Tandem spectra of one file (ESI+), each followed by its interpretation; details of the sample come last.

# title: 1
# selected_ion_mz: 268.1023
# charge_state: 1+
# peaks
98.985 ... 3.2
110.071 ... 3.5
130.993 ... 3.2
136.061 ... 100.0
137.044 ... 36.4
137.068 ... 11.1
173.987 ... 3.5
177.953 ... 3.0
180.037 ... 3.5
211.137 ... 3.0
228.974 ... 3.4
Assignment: Adenosine, Nc1ncnc2c1ncn2C1OC(CO)C(O)C1O; C10H13N5O4, [M+H]+. No standard was run. Estimated probability 0.91. tR 0.3 min.
Possible structures for C10H13N5O4 [M+H]+ (probability): 91% Adenosine, Nc1ncnc2c1ncn2C1OC(CO)C(O)C1O; 9% other

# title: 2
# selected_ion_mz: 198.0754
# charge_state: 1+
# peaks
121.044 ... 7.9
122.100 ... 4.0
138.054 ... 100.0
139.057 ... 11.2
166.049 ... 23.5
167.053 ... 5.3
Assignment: Ion formula C9H12NO4+; adduct and structure open. Estimated probability 0.98. tR 2.9 min.

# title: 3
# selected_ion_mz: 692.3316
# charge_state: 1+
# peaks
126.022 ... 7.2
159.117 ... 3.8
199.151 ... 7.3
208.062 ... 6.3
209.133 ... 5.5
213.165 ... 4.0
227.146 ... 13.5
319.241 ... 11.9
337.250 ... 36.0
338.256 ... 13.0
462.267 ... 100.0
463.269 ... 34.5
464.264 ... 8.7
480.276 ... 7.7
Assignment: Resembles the [M+H]+ spectrum of Cholic acid glucuronide (CC(CCC(=O)O)C1CCC2C3C(O)CC4CC(OC5OC(C(=O)O)C(O)C(O)C5O)CCC4(C)C3CC(O)C12C, m/z 585.3269); the precursor differs by +C2H5NO2S. Likely C32H53NO13S, observed as [M+H]+. The link is tentative. tR 4.1 min.

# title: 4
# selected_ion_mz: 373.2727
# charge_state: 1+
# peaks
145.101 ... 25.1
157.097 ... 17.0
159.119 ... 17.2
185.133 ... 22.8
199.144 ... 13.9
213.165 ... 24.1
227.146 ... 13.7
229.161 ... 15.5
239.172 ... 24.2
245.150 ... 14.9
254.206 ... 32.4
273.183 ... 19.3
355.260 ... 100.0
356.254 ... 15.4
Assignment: Ion formula C24H37O3+; adduct and structure open. Class: Steroids and steroid derivatives. Estimated probability 0.99. tR 5.0 min.

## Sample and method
Source given for the study: animalia
MS platform: maXis
Preparation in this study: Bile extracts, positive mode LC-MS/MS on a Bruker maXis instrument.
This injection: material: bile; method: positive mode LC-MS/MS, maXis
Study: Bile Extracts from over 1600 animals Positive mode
Tags: Bile Acids, Animals, Bile Salts
